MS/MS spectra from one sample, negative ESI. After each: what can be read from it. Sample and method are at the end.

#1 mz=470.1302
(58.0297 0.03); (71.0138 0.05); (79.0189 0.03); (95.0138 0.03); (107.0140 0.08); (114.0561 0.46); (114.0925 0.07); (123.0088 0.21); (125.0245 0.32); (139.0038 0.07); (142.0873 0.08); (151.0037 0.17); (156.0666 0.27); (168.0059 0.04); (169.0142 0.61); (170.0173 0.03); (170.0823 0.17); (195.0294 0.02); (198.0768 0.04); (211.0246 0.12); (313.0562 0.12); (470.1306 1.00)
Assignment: Ion formula C20H24NO12-; adduct and structure open. Estimated probability 0.99. Energy setting: 27.5.
Peak assignments: 470.1306 = precursor | 313.0562 = C13H13O9- loss of C7H11NO3 | 211.0246 = C9H7O6- | 198.0768 = C9H12NO4- | 170.0823 = C8H12NO3- | 169.0142 = C7H5O5- | 156.0666 = C7H10NO3- | 142.0873 = C7H12NO2- | 125.0245 = C6H5O3- | 114.0925 = C6H12NO- | 114.0561 = C5H8NO2- | 95.0138 = C5H3O2- | 79.0189 = C5H3O- | 71.0138 = C3H3O2- | 58.0297 = C2H4NO-

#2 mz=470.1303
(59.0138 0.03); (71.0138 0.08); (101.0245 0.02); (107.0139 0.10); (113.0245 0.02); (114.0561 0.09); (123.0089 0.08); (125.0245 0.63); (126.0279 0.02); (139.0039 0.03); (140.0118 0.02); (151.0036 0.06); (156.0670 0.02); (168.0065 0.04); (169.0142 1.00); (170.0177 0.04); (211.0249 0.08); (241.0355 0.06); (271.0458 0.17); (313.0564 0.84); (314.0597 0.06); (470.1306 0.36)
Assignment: C20H24NO12-; most likely C20H25NO12 as [M-H]-. No structure assigned. Estimated probability 0.98. Energy setting: 27.5.
Peak assignments: 470.1306 = precursor | 313.0564 = C13H13O9- loss of C7H11NO3 | 271.0458 = C11H11O8- loss of C9H13NO4 | 241.0355 = C10H9O7- | 211.0249 = C9H7O6- | 169.0142 = C7H5O5- | 125.0245 = C6H5O3- | 114.0561 = C5H8NO2- | 71.0138 = C3H3O2-

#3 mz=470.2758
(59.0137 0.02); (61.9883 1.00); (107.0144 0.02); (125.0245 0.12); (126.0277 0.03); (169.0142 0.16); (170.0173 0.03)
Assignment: Level 4: C24H40NO8-. Energy setting: 27.5.
Peak assignments: 169.0142 = C7H5O5- | 125.0245 = C6H5O3-

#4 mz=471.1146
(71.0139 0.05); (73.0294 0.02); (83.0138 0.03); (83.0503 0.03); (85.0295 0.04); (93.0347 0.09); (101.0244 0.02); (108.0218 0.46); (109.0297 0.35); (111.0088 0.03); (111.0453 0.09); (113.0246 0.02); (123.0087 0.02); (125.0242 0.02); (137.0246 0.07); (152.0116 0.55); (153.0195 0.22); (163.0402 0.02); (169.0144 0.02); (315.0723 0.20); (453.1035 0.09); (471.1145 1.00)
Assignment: C20H23O13-; most likely C20H24O13 as [M-H]-. No structure assigned. Estimated probability 0.99. Energy setting: 27.5.
Peak assignments: 471.1145 = precursor | 453.1035 = C20H21O12- loss of H2O | 315.0723 = C13H15O9- loss of C7H8O4 | 169.0144 = C7H5O5- | 163.0402 = C9H7O3- | 153.0195 = C7H5O4- | 152.0116 = C7H4O4-• | 137.0246 = C7H5O3- | 111.0453 = C6H7O2- | 111.0088 = C5H3O3- | 109.0297 = C6H5O2- | 108.0218 = C6H4O2-• | 93.0347 = C6H5O- | 85.0295 = C4H5O2- | 83.0503 = C5H7O- | 83.0138 = C4H3O2- | 71.0139 = C3H3O2-

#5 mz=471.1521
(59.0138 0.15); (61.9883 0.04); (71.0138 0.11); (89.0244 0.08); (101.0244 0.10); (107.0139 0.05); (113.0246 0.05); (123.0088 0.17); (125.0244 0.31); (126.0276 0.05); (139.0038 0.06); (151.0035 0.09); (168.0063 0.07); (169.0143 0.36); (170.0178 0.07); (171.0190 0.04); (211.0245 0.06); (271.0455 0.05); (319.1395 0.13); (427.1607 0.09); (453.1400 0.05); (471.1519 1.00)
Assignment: Ion formula C21H27O12-; adduct and structure open. Estimated probability 1.00. Energy setting: 27.5.
Peak assignments: 471.1519 = precursor | 453.1400 = C21H25O11- loss of H2O | 427.1607 = C20H27O10- loss of CO2 | 319.1395 = C14H23O8- loss of C7H4O4 | 271.0455 = C11H11O8- | 211.0245 = C9H7O6- | 169.0143 = C7H5O5- | 168.0063 = C7H4O5-• | 125.0244 = C6H5O3- | 113.0246 = C5H5O3- | 101.0244 = C4H5O3- | 89.0244 = C3H5O3- | 71.0138 = C3H3O2- | 59.0138 = C2H3O2-

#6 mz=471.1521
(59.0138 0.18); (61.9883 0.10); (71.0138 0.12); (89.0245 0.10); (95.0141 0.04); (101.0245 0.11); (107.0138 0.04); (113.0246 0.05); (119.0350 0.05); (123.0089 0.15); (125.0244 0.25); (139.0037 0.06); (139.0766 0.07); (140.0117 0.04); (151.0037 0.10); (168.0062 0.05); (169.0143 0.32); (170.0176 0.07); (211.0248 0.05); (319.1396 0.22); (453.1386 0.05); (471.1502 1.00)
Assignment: Ion formula C21H27O12-; adduct and structure open. Estimated probability 1.00. Energy setting: 27.5.
Peak assignments: 471.1502 = precursor | 319.1396 = C14H23O8- loss of C7H4O4 | 211.0248 = C9H7O6- | 169.0143 = C7H5O5- | 168.0062 = C7H4O5-• | 140.0117 = C6H4O4-• | 139.0766 = C8H11O2- | 125.0244 = C6H5O3- | 119.0350 = C4H7O4- | 113.0246 = C5H5O3- | 101.0245 = C4H5O3- | 95.0141 = C5H3O2- | 89.0245 = C3H5O3- | 71.0138 = C3H3O2- | 59.0138 = C2H3O2-

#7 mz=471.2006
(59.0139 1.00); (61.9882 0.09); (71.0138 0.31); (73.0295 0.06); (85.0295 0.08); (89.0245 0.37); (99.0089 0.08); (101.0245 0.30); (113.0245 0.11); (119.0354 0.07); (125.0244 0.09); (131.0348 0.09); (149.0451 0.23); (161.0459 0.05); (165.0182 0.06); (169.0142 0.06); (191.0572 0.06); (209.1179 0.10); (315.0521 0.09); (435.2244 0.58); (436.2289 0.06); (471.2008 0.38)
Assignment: C20H36ClO10-; most likely C20H36O10 as [M+Cl]-. No structure assigned. Estimated probability 0.90. Energy setting: 27.5.
Peak assignments: 471.2008 = precursor | 435.2244 = C20H35O10- loss of HCl | 209.1179 = C12H17O3- | 191.0572 = C7H11O6- | 169.0142 = C7H5O5- | 161.0459 = C6H9O5- | 149.0451 = C5H9O5- | 131.0348 = C5H7O4- | 125.0244 = C6H5O3- | 119.0354 = C4H7O4- | 113.0245 = C5H5O3- | 101.0245 = C4H5O3- | 99.0089 = C4H3O3- | 89.0245 = C3H5O3- | 85.0295 = C4H5O2- | 73.0295 = C3H5O2- | 71.0138 = C3H3O2- | 59.0139 = C2H3O2-

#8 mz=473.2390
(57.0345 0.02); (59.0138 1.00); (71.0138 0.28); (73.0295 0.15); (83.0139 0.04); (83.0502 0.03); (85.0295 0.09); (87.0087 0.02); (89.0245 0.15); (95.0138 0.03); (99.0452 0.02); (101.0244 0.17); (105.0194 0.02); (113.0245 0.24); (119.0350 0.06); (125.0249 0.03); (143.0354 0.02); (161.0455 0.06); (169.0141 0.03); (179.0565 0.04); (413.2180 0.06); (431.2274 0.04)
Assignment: C23H37O10-; most likely C23H38O10 as [M-H]-. No structure assigned. Estimated probability 0.86. Energy setting: 27.5.
Peak assignments: 413.2180 = C21H33O8- loss of C2H4O2 | 161.0455 = C6H9O5- | 119.0350 = C4H7O4- | 113.0245 = C5H5O3- | 101.0244 = C4H5O3- | 89.0245 = C3H5O3- | 85.0295 = C4H5O2- | 83.0139 = C4H3O2- | 73.0295 = C3H5O2- | 71.0138 = C3H3O2- | 59.0138 = C2H3O2-

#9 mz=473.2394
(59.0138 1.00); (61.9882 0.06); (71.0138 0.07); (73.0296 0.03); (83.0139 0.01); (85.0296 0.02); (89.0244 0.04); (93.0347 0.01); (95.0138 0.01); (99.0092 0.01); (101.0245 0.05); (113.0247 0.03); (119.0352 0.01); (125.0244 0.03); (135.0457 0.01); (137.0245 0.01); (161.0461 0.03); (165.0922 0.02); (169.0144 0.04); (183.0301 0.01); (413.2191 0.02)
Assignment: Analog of Geranyl 6-O-alpha-L-arabinofuranosyl-beta-D-glucopyranoside (CC(C)=CCCC(C)=CCOC1OC(COC2OC(CO)C(O)C2O)C(O)C(O)C1O); mass difference +26.0157, +C2H2. So [M-H]- of C23H38O10. Reads as C2H2 more (two carbons and a double bond). Treat the relationship as a lead only. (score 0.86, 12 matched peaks). Energy setting: 27.5.
Peak assignments: 125.0244 = C6H5O3- | 113.0247 = C5H5O3- | 101.0245 = C4H5O3- | 99.0092 = C4H3O3- | 95.0138 = C5H3O2- | 89.0244 = C3H5O3- | 85.0296 = C4H5O2- | 83.0139 = C4H3O2- | 73.0296 = C3H5O2- | 71.0138 = C3H3O2- | 59.0138 = C2H3O2-

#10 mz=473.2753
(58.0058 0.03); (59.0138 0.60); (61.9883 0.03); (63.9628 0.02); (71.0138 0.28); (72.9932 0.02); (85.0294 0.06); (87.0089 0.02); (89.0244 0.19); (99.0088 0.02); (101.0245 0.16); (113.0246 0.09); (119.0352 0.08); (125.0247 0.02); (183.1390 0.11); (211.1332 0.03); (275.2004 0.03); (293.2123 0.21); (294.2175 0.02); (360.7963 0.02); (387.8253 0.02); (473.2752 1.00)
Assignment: C24H41O9-; most likely C24H42O9 as [M-H]-. No structure assigned. Likely class: Fatty Acyls. Estimated probability 0.98. Energy setting: 27.5.
Peak assignments: 473.2752 = precursor | 293.2123 = C18H29O3- loss of C6H12O6 | 183.1390 = C11H19O2- | 119.0352 = C4H7O4- | 113.0246 = C5H5O3- | 101.0245 = C4H5O3- | 89.0244 = C3H5O3- | 85.0294 = C4H5O2- | 72.9932 = C2HO3- | 71.0138 = C3H3O2- | 59.0138 = C2H3O2-

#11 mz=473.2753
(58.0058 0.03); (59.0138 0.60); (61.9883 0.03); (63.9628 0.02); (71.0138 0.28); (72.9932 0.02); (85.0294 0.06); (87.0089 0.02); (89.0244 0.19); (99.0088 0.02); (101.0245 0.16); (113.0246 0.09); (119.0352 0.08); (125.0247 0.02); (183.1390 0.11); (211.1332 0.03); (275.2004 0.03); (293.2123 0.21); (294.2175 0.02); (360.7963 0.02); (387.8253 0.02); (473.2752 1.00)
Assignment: C24H41O9-; most likely C24H42O9 as [M-H]-. No structure assigned. Likely class: Fatty Acyls. Estimated probability 0.98. Energy setting: 27.5.
Peak assignments: 473.2752 = precursor | 293.2123 = C18H29O3- loss of C6H12O6 | 183.1390 = C11H19O2- | 119.0352 = C4H7O4- | 113.0246 = C5H5O3- | 101.0245 = C4H5O3- | 89.0244 = C3H5O3- | 85.0294 = C4H5O2- | 72.9932 = C2HO3- | 71.0138 = C3H3O2- | 59.0138 = C2H3O2-

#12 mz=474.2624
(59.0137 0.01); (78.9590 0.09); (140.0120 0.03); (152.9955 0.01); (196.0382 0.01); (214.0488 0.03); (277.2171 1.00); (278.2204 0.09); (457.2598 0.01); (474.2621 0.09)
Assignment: Level 3: LPE 18:3 | C23H42NO7P | [M-H]-. The chain is known only by its carbons and double bonds. Energy setting: 27.5.
Peak assignments: 474.2621 = precursor | 277.2171 = C18H29O2- loss of C5H12NO5P | 78.9590 = O3P-

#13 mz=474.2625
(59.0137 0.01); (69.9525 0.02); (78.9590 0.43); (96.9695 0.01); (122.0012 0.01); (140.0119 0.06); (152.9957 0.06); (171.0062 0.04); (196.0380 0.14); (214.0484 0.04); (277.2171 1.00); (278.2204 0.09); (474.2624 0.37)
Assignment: [M-H]- of LPE 18:3, C23H42NO7P (rule-based lipid annotation). Energy setting: 27.5.
Peak assignments: 474.2624 = precursor | 277.2171 = C18H29O2- loss of C5H12NO5P | 196.0380 = C5H11NO5P- | 152.9957 = C3H6O5P- | 140.0119 = C2H7NO4P- | 78.9590 = O3P-

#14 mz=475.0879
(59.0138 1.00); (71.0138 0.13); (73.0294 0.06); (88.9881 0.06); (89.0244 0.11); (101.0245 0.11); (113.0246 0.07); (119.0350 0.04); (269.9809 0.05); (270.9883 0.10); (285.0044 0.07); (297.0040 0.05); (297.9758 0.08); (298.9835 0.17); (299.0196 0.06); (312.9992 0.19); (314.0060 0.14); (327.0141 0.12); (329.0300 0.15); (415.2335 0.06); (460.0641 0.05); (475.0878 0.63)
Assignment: Best ion formula, uncertain: C22H19O12-. Estimated probability 0.81. Energy setting: 27.5.
Peak assignments: 475.0878 = precursor | 329.0300 = C16H9O8- loss of C6H10O4 | 119.0350 = C4H7O4- | 113.0246 = C5H5O3- | 101.0245 = C4H5O3- | 89.0244 = C3H5O3- | 88.9881 = C2HO4- | 73.0294 = C3H5O2- | 71.0138 = C3H3O2- | 59.0138 = C2H3O2-

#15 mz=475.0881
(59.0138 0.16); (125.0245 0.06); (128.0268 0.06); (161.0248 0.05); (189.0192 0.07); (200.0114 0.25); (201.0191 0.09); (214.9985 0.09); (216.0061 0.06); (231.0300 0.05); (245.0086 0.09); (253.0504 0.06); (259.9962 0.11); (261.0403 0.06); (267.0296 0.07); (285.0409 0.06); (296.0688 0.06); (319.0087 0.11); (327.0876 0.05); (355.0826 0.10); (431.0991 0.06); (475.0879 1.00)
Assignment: Ion formula C22H19O12-; adduct and structure open. Estimated probability 0.99. Energy setting: 27.5.
Peak assignments: 475.0879 = precursor | 431.0991 = C21H19O10- loss of CO2 | 355.0826 = C19H15O7- loss of C3H4O5 | 327.0876 = C18H15O6- loss of C4H4O6 | 296.0688 = C17H12O5-• | 285.0409 = C15H9O6- loss of C7H10O6 | 261.0403 = C13H9O6- | 253.0504 = C15H9O4- | 231.0300 = C12H7O5- | 161.0248 = C9H5O3- | 125.0245 = C6H5O3- | 59.0138 = C2H3O2-

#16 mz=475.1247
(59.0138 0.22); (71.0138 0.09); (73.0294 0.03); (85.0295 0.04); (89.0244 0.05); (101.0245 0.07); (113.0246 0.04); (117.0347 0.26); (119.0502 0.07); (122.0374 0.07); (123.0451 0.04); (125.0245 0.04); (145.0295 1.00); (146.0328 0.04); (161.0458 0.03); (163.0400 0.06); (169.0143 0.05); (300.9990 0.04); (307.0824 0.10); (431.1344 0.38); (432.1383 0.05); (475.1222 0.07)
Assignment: C23H23O11-; most likely C23H24O11 as [M-H]-. No structure assigned. Estimated probability 0.98. Energy setting: 27.5.
Peak assignments: 475.1222 = precursor | 431.1344 = C22H23O9- loss of CO2 | 307.0824 = C15H15O7- loss of C8H8O4 | 169.0143 = C7H5O5- | 163.0400 = C9H7O3- | 145.0295 = C9H5O2- | 125.0245 = C6H5O3- | 123.0451 = C7H7O2- | 119.0502 = C8H7O- | 117.0347 = C8H5O- | 101.0245 = C4H5O3- | 89.0244 = C3H5O3- | 71.0138 = C3H3O2- | 59.0138 = C2H3O2-

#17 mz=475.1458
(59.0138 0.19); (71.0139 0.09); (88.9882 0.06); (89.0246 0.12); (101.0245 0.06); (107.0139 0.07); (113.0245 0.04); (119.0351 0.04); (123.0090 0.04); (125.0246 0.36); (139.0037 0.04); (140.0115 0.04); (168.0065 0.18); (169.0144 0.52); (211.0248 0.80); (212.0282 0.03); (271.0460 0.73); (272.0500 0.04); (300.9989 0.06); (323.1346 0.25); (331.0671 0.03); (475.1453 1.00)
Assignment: C20H27O13-; most likely C20H28O13 as [M-H]-. No structure assigned. Estimated probability 0.99. Energy setting: 27.5.
Peak assignments: 475.1453 = precursor | 331.0671 = C13H15O10- loss of C7H12O3 | 323.1346 = C13H23O9- loss of C7H4O4 | 271.0460 = C11H11O8- | 211.0248 = C9H7O6- | 169.0144 = C7H5O5- | 168.0065 = C7H4O5-• | 125.0246 = C6H5O3- | 119.0351 = C4H7O4- | 113.0245 = C5H5O3- | 101.0245 = C4H5O3- | 89.0246 = C3H5O3- | 88.9882 = C2HO4- | 71.0139 = C3H3O2- | 59.0138 = C2H3O2-

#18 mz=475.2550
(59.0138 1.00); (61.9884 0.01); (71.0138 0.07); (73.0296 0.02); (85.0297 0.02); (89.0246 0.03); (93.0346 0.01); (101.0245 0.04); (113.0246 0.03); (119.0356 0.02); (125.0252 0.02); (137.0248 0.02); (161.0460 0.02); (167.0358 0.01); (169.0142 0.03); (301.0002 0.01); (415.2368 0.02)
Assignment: Ion formula C23H39O10-; adduct and structure open. Estimated probability 0.99. Energy setting: 27.5.
Peak assignments: 101.0245 = C4H5O3- | 71.0138 = C3H3O2- | 59.0138 = C2H3O2-

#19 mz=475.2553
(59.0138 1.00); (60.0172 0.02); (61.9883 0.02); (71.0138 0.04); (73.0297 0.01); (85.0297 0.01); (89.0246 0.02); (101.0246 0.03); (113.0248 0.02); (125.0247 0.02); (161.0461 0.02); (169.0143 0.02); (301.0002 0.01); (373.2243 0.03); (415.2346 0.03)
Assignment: Ion formula C23H39O10-; adduct and structure open. Estimated probability 0.99. Energy setting: 27.5.
Peak assignments: 71.0138 = C3H3O2- | 59.0138 = C2H3O2-

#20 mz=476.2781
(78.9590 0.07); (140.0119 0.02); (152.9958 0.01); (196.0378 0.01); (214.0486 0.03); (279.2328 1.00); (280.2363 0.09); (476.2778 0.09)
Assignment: Level 3: LPE 18:2 | C23H44NO7P | [M-H]-. The chain is known only by its carbons and double bonds. Energy setting: 27.5.
Peak assignments: 476.2778 = precursor | 279.2328 = C18H31O2- loss of C5H12NO5P | 78.9590 = O3P-

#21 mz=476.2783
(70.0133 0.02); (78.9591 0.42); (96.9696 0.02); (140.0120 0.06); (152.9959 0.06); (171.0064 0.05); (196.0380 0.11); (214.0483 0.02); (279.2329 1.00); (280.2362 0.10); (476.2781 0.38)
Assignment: Fragments are those of a lysophosphatidylethanolamine. Mass fits LPE 18:2, C23H44NO7P, as [M-H]-. The chain is known only by its carbons and double bonds. Energy setting: 27.5.
Peak assignments: 476.2781 = precursor | 279.2329 = C18H31O2- loss of C5H12NO5P | 196.0380 = C5H11NO5P- | 171.0064 = C3H8O6P- | 152.9959 = C3H6O5P- | 140.0120 = C2H7NO4P- | 78.9591 = O3P-

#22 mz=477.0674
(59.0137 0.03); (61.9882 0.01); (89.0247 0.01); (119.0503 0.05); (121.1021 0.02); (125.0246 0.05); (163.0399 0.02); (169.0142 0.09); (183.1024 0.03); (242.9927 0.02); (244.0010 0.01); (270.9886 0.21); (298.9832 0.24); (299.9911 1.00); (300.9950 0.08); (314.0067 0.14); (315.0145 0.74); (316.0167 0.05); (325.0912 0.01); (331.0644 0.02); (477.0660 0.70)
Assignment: C21H17O13-; most likely C21H18O13 as [M-H]-. No structure assigned. Estimated probability 0.99. Energy setting: 27.5.
Peak assignments: 477.0660 = precursor | 169.0142 = C7H5O5- | 125.0246 = C6H5O3- | 119.0503 = C8H7O-
Chance of each structure for C21H18O13 [M-H]-: Stachyanthuside A, COc1c(O)cc2c(=O)oc3c(O)c(OC4OC(CO)C(O)C(O)C4O)cc4c(=O)oc1c2c34 (7%) | COc1c(O)cc2c(=O)oc3c(OC4OC(CO)C(O)C(O)C4O)c(O)cc4c(=O)oc1c2c34 (in silico) (6%) | not listed (87%)

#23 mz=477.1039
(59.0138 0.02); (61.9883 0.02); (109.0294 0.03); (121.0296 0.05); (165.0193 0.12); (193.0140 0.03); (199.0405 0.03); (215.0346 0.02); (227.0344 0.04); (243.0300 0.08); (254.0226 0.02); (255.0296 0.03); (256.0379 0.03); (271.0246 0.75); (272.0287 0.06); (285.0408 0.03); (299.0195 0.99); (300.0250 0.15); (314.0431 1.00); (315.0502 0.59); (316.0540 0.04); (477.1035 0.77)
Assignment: Level 2: Rhamnetin 3-galactoside | C22H22O12 | [M-H]- | COc1cc(O)c2c(=O)c(OC3OC(CO)C(O)C(O)C3O)c(-c3ccc(O)c(O)c3)oc2c1 Isomers are not excluded. (Phenylpropanoids and polyketides / Flavonoids). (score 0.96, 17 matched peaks). Energy setting: 27.5.
Peak assignments: 477.1035 = precursor | 314.0431 = C16H10O7-• | 285.0408 = C15H9O6- loss of C7H12O6 | 243.0300 = C13H7O5- | 227.0344 = C13H7O4- | 199.0405 = C12H7O3- | 193.0140 = C9H5O5- | 165.0193 = C8H5O4- | 121.0296 = C7H5O2- | 109.0294 = C6H5O2-

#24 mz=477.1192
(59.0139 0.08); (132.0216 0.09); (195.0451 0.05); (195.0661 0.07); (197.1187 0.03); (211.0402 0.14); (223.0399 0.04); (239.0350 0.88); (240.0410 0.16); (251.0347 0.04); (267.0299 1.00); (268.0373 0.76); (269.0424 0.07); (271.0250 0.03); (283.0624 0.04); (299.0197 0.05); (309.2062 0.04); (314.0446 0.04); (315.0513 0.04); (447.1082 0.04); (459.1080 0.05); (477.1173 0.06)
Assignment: C26H21O9-; most likely C26H22O9 as [M-H]-. No structure assigned. Estimated probability 0.99. Energy setting: 27.5.
Peak assignments: 477.1173 = precursor | 459.1080 = C26H19O8- loss of H2O | 283.0624 = C16H11O5- loss of C10H10O4 | 268.0373 = C15H8O5-• | 211.0402 = C13H7O3- | 195.0661 = C10H11O4- | 195.0451 = C13H7O2- | 59.0139 = C2H3O2-

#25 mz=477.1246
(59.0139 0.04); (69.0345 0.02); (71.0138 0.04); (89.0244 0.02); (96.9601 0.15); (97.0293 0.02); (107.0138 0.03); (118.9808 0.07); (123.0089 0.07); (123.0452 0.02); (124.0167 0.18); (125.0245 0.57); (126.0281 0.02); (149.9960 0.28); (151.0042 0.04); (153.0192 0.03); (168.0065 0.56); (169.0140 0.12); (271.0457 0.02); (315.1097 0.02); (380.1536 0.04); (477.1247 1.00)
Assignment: C19H25O14-; most likely C19H26O14 as [M-H]-. No structure assigned. Estimated probability 0.97. Energy setting: 27.5.
Peak assignments: 477.1247 = precursor | 315.1097 = C14H19O8- loss of C5H6O6 | 169.0140 = C7H5O5- | 168.0065 = C7H4O5-• | 153.0192 = C7H5O4- | 125.0245 = C6H5O3- | 124.0167 = C6H4O3-• | 71.0138 = C3H3O2- | 59.0139 = C2H3O2-

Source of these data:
Species named by the depositors: Toxicodendron succedaneum
Acquired on: Q Exactive
Data set: Reference metabolome of Toxicodendron succedaneum, several tissues, redundant spectra removed
